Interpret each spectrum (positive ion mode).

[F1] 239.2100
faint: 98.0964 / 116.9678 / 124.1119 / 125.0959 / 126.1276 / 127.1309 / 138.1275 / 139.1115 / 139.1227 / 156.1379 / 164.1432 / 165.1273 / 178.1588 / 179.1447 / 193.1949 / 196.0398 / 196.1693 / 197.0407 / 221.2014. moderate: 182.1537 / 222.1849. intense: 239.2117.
The ion is C14H27N2O+. Estimated probability 0.95. tR 17.7 min.
Peak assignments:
98.0964 C6H12N+
124.1119 C8H14N+
125.0959 C8H13O+
126.1276 C8H16N+
138.1275 C9H16N+
139.1115 C9H15O+
164.1432 C11H18N+ (C3H9NO lost)
178.1588 C12H20N+ (C2H7NO lost)
182.1537 C11H20NO+ (C3H7N lost)
196.1693 C12H22NO+ (C2H5N lost)
221.2014 C14H25N2+ (H2O lost)
222.1849 C14H24NO+ (NH3 lost)
239.2117 precursor

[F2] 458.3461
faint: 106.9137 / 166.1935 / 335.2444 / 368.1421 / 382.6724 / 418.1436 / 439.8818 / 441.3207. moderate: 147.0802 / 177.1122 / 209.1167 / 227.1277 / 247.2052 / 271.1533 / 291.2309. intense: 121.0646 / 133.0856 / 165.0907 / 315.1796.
Likely formula C25H44O6 ([M+NH4]+, ion C25H48NO6+). Class: Benzene and substituted derivatives. Estimated probability 1.00. tR 18.5 min.
Candidates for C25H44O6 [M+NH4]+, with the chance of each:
CCCCCCC(C)(C)c1ccc(OCCOCCOCCOCCOCCO)cc1 0.43
CCCCCCCCCc1ccc(OCCOCCOCCOCCOCCO)cc1 0.11
CCCCCC(C)(CC)c1ccc(OCCOCCOCCOCCOCCO)cc1 0.04
CCC(C)CCC(CC)c1ccc(OCCOCCOCCOCCOCCO)cc1 0.04
something else 0.38
Peak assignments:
121.0646 C8H9O+
147.0802 C10H11O+
165.0907 C10H13O2+
209.1167 C12H17O3+
227.1277 C12H19O4+
247.2052 C17H27O+
271.1533 C14H23O5+
315.1796 C16H27O6+
441.3207 C25H45O6+ (NH3 lost)

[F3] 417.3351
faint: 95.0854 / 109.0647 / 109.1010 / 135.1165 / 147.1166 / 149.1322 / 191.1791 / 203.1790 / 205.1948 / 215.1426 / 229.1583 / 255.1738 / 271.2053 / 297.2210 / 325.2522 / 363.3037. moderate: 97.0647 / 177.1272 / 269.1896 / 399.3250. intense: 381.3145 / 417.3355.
Likely formula C27H44O3 ([M+H]+, ion C27H45O3+). Class: Steroids and steroid derivatives. Estimated probability 0.76. tR 15.7 min.
Peak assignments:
95.0854 C7H11+
97.0647 C6H9O+
109.0647 C7H9O+
109.1010 C8H13+
149.1322 C11H17+
177.1272 C12H17O+
191.1791 C14H23+
203.1790 C15H23+
205.1948 C15H25+
215.1426 C15H19O+
229.1583 C16H21O+
271.2053 C19H27O+
363.3037 C27H39+ (3 H2O lost)
381.3145 C27H41O+ (2 H2O lost)
399.3250 C27H43O2+ (H2O lost)
417.3355 precursor

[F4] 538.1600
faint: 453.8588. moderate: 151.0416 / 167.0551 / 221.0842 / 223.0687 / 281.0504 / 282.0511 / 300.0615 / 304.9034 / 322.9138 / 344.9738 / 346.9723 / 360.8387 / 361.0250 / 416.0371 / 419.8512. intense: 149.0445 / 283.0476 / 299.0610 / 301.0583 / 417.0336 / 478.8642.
No annotation. tR 13.6 min.

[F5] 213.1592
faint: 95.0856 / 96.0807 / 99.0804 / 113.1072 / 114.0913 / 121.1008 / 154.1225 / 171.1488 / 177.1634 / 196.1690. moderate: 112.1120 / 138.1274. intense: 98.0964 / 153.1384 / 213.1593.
Likely formula C11H20N2O2 ([M+H]+, ion C11H21N2O2+). Estimated probability 0.90. tR 15.4 min.
Peak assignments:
96.0807 C6H10N+
98.0964 C6H12N+
112.1120 C7H14N+
138.1274 C9H16N+ (C2H5NO2 lost)
153.1384 C9H17N2+ (C2H4O2 lost)
213.1593 precursor

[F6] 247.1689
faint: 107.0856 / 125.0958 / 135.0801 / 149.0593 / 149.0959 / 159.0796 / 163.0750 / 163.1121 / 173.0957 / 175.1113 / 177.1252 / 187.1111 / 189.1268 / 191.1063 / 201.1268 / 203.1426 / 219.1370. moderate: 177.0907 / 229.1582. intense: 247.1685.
The ion is C16H23O2+. Estimated probability 1.00. tR 13.4 min.
Peak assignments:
125.0958 C8H13O+
135.0801 C9H11O+
149.0593 C9H9O2+ (C7H14 lost)
149.0959 C10H13O+ (C6H10O lost)
173.0957 C12H13O+ (C4H10O lost)
175.1113 C12H15O+ (C4H8O lost)
177.0907 C11H13O2+ (C5H10 lost)
187.1111 C13H15O+ (C3H8O lost)
191.1063 C12H15O2+ (C4H8 lost)
201.1268 C14H17O+ (C2H6O lost)
203.1426 C14H19O+ (C2H4O lost)
229.1582 C16H21O+ (H2O lost)
247.1685 precursor

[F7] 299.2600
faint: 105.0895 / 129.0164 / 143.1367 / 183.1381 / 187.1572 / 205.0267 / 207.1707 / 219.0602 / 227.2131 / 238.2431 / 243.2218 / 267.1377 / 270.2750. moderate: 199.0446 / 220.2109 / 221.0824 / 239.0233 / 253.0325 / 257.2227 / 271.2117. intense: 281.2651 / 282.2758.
No annotation. tR 16.4 min.

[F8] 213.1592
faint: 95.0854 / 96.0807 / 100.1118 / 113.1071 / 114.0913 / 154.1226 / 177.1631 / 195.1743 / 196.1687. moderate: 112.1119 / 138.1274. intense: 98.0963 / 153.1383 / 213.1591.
Likely formula C11H20N2O2 ([M+H]+, ion C11H21N2O2+). Estimated probability 0.90. tR 14.4 min.
Peak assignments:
96.0807 C6H10N+
98.0963 C6H12N+
112.1119 C7H14N+
138.1274 C9H16N+ (C2H5NO2 lost)
153.1383 C9H17N2+ (C2H4O2 lost)
154.1226 C9H16NO+ (C2H5NO lost)
213.1591 precursor

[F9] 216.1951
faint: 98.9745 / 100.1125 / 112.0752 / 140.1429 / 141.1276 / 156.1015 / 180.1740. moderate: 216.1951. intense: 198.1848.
The ion is C12H26NO2+. Estimated probability 0.96. tR 15.3 min.
Peak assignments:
140.1429 C9H18N+ (C3H8O2 lost)
180.1740 C12H22N+ (2 H2O lost)
198.1848 C12H24NO+ (H2O lost)
216.1951 precursor

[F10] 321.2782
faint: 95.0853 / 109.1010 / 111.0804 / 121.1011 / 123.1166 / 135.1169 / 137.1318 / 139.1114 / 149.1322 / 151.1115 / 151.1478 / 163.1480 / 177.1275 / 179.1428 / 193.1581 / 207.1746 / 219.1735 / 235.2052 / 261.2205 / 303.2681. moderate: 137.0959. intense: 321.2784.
Likely formula C21H36O2 ([M+H]+, ion C21H37O2+). Estimated probability 0.76. tR 17.0 min.
Peak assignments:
95.0853 C7H11+
109.1010 C8H13+
111.0804 C7H11O+
121.1011 C9H13+
123.1166 C9H15+
135.1169 C10H15+
137.0959 C9H13O+
137.1318 C10H17+
139.1114 C9H15O+
149.1322 C11H17+
151.1115 C10H15O+
151.1478 C11H19+
163.1480 C12H19+
177.1275 C12H17O+
179.1428 C12H19O+
193.1581 C13H21O+
207.1746 C14H23O+
219.1735 C15H23O+
235.2052 C16H27O+ (C5H10O lost)
261.2205 C18H29O+ (C3H8O lost)
303.2681 C21H35O+ (H2O lost)
321.2784 precursor

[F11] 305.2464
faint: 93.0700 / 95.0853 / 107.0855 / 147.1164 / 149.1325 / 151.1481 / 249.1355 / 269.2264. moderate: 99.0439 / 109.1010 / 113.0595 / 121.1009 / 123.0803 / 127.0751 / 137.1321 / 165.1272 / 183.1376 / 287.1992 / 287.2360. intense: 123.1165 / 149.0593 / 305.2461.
The ion is C20H33O2+. Estimated probability 1.00. tR 17.4 min.
Peak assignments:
93.0700 C7H9+
95.0853 C7H11+
99.0439 C5H7O2+
107.0855 C8H11+
109.1010 C8H13+
113.0595 C6H9O2+
121.1009 C9H13+
123.0803 C8H11O+
123.1165 C9H15+
127.0751 C7H11O2+
137.1321 C10H17+
147.1164 C11H15+
149.0593 C9H9O2+
149.1325 C11H17+
151.1481 C11H19+
165.1272 C11H17O+
183.1376 C11H19O2+
269.2264 C20H29+ (2 H2O lost)
287.2360 C20H31O+ (H2O lost)
305.2461 precursor

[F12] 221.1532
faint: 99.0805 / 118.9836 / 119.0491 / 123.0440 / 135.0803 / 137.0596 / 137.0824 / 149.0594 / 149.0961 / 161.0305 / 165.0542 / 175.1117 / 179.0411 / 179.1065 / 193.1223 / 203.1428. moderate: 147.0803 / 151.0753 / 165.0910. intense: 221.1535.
Likely formula C14H20O2 ([M+H]+, ion C14H21O2+). Class: Organooxygen compounds. Estimated probability 0.94. tR 14.3 min.
Peak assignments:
99.0805 C6H11O+
119.0491 C8H7O+
123.0440 C7H7O2+ (C7H14 lost)
135.0803 C9H11O+ (C5H10O lost)
137.0596 C8H9O2+ (C6H12 lost)
147.0803 C10H11O+ (C4H10O lost)
149.0594 C9H9O2+ (C5H12 lost)
149.0961 C10H13O+ (C4H8O lost)
151.0753 C9H11O2+ (C5H10 lost)
165.0910 C10H13O2+ (C4H8 lost)
175.1117 C12H15O+ (C2H6O lost)
179.1065 C11H15O2+ (C3H6 lost)
193.1223 C12H17O2+ (C2H4 lost)
203.1428 C14H19O+ (H2O lost)
221.1535 precursor

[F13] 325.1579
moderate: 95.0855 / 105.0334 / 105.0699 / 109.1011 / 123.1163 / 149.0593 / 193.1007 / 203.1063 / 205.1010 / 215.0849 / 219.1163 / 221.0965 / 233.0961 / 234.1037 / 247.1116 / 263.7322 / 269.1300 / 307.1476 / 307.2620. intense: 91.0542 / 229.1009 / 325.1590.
Tentative composition C24H21O+. Estimated probability 0.78. tR 16.5 min.
Peak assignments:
91.0542 C7H7+
95.0855 C7H11+
105.0334 C7H5O+
105.0699 C8H9+
109.1011 C8H13+
193.1007 C15H13+
205.1010 C16H13+
215.0849 C17H11+
219.1163 C17H15+
221.0965 C16H13O+
229.1009 C18H13+ (C6H8O lost)
233.0961 C17H13O+ (C7H8 lost)
234.1037 C17H14O+•
247.1116 C18H15O+ (C6H6 lost)
307.1476 C24H19+ (H2O lost)
325.1590 precursor

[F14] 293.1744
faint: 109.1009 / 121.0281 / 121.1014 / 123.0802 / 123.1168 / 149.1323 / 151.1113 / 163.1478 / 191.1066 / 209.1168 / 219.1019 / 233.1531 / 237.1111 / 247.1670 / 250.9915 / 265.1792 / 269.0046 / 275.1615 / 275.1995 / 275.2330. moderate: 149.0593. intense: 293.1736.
The ion is C17H25O4+. Estimated probability 1.00. tR 13.4 min.
Peak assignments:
109.1009 C8H13+
121.0281 C7H5O2+
121.1014 C9H13+
123.0802 C8H11O+
123.1168 C9H15+
149.0593 C9H9O2+
149.1323 C11H17+
151.1113 C10H15O+
191.1066 C12H15O2+
219.1019 C13H15O3+ (C4H10O lost)
233.1531 C15H21O2+ (C2H4O2 lost)
237.1111 C13H17O4+ (C4H8 lost)
265.1792 C16H25O3+ (CO lost)
293.1736 precursor

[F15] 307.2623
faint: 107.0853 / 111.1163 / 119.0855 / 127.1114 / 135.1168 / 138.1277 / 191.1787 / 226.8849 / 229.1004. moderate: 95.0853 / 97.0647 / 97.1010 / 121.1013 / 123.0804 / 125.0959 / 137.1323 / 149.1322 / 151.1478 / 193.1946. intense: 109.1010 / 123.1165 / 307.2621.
Likely formula C20H34O2 ([M+H]+, ion C20H35O2+). Estimated probability 0.87. tR 13.8 min.
Peak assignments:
95.0853 C7H11+
97.0647 C6H9O+
97.1010 C7H13+
107.0853 C8H11+
109.1010 C8H13+
111.1163 C8H15+
119.0855 C9H11+
121.1013 C9H13+
123.0804 C8H11O+
123.1165 C9H15+
125.0959 C8H13O+
127.1114 C8H15O+
135.1168 C10H15+
137.1323 C10H17+
149.1322 C11H17+
151.1478 C11H19+
191.1787 C14H23+
193.1946 C14H25+
307.2621 precursor

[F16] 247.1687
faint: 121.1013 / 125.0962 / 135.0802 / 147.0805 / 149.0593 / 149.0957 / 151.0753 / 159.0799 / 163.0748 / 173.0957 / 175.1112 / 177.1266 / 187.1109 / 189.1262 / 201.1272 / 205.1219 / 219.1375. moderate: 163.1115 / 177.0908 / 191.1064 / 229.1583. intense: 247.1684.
The ion is C16H23O2+. Estimated probability 1.00. tR 14.4 min.
Peak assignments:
121.1013 C9H13+
125.0962 C8H13O+
135.0802 C9H11O+
147.0805 C10H11O+
149.0593 C9H9O2+ (C7H14 lost)
149.0957 C10H13O+ (C6H10O lost)
151.0753 C9H11O2+ (C7H12 lost)
159.0799 C11H11O+ (C5H12O lost)
163.0748 C10H11O2+ (C6H12 lost)
163.1115 C11H15O+ (C5H8O lost)
173.0957 C12H13O+ (C4H10O lost)
175.1112 C12H15O+ (C4H8O lost)
177.0908 C11H13O2+ (C5H10 lost)
177.1266 C12H17O+ (C4H6O lost)
187.1109 C13H15O+ (C3H8O lost)
189.1262 C13H17O+ (C3H6O lost)
191.1064 C12H15O2+ (C4H8 lost)
201.1272 C14H17O+ (C2H6O lost)
205.1219 C13H17O2+ (C3H6 lost)
219.1375 C14H19O2+ (C2H4 lost)
229.1583 C16H21O+ (H2O lost)
247.1684 precursor

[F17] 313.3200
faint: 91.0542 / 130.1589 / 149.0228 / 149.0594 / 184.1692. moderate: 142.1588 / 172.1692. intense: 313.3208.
Likely formula C19H40N2O ([M+H]+, ion C19H41N2O+). Estimated probability 1.00. tR 14.1 min.
Candidates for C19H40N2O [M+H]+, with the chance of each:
CCCCCCCCNCCC(=O)NCCCCCCCC (in silico) 0.10
something else 0.90
Peak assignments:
91.0542 C7H7+
142.1588 C9H20N+
172.1692 C10H22NO+
313.3208 precursor

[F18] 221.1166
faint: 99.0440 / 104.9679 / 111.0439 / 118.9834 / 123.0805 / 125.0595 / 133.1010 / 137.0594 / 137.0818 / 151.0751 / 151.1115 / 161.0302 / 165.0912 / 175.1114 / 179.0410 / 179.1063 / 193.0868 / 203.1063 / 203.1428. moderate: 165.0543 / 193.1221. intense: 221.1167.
Likely formula C13H16O3 ([M+H]+, ion C13H17O3+). Estimated probability 0.92. tR 11.9 min.
Candidates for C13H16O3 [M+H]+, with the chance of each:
8-methoxy-2,2-dimethyl-3,4-dihydrochromene-6-carbaldehyde, COc1cc(C=O)cc2c1OC(C)(C)CC2 0.20
7-methoxy-2,2-dimethyl-3,4-dihydrochromene-6-carbaldehyde, COc1cc2c(cc1C=O)CCC(C)(C)O2 0.04
2-hydroxy-4-methoxy-5-(2-methylbut-3-en-2-yl)benzaldehyde, C=CC(C)(C)c1cc(C=O)c(O)cc1OC 0.03
something else 0.73
Peak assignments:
99.0440 C5H7O2+
125.0595 C7H9O2+ (C6H8O lost)
133.1010 C10H13+ (C3H4O3 lost)
137.0594 C8H9O2+ (C5H8O lost)
151.0751 C9H11O2+ (C4H6O lost)
151.1115 C10H15O+ (C3H2O2 lost)
165.0543 C9H9O3+ (C4H8 lost)
165.0912 C10H13O2+ (C3H4O lost)
175.1114 C12H15O+ (CH2O2 lost)
179.1063 C11H15O2+ (C2H2O lost)
193.1221 C12H17O2+ (CO lost)
203.1063 C13H15O2+ (H2O lost)
221.1167 precursor

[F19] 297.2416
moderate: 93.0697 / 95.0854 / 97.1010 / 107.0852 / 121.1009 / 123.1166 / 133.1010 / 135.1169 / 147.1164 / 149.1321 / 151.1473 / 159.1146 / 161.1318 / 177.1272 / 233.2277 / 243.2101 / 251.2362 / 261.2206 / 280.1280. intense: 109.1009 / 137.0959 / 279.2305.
The ion is C18H33O3+. Estimated probability 1.00. tR 15.2 min.
Peak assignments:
93.0697 C7H9+
95.0854 C7H11+
97.1010 C7H13+
107.0852 C8H11+
109.1009 C8H13+
121.1009 C9H13+
123.1166 C9H15+
133.1010 C10H13+
135.1169 C10H15+
137.0959 C9H13O+
147.1164 C11H15+
149.1321 C11H17+
151.1473 C11H19+
161.1318 C12H17+
243.2101 C18H27+ (3 H2O lost)
251.2362 C17H31O+ (CH2O2 lost)
261.2206 C18H29O+ (2 H2O lost)
279.2305 C18H31O2+ (H2O lost)

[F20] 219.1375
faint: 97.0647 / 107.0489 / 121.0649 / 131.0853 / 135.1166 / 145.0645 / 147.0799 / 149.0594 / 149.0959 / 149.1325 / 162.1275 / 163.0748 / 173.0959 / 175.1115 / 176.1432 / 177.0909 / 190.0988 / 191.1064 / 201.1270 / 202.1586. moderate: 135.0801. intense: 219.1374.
The ion is C14H19O2+. Estimated probability 0.99. tR 18.5 min.
Peak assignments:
97.0647 C6H9O+
107.0489 C7H7O+
121.0649 C8H9O+ (C6H10O lost)
131.0853 C10H11+ (C4H8O2 lost)
135.0801 C9H11O+ (C5H8O lost)
135.1166 C10H15+ (C4H4O2 lost)
145.0645 C10H9O+ (C4H10O lost)
147.0799 C10H11O+ (C4H8O lost)
149.0594 C9H9O2+ (C5H10 lost)
149.0959 C10H13O+ (C4H6O lost)
149.1325 C11H17+ (C3H2O2 lost)
163.0748 C10H11O2+ (C4H8 lost)
173.0959 C12H13O+ (C2H6O lost)
175.1115 C12H15O+ (C2H4O lost)
177.0909 C11H13O2+ (C3H6 lost)
191.1064 C12H15O2+ (C2H4 lost)
201.1270 C14H17O+ (H2O lost)
219.1374 precursor

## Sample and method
Sample origin: Homo sapiens
Instrument: LTQ Orbitrap Velos
Run details: material: primary human airway epithelial cells; method: lipidomics, positive mode, LTQ Orbitrap Velos, HSS T3 column; treatment: icMERS-CoV infection; extract: MPLEx chloroform/methanol, organic phase; time: 0 h
Dataset: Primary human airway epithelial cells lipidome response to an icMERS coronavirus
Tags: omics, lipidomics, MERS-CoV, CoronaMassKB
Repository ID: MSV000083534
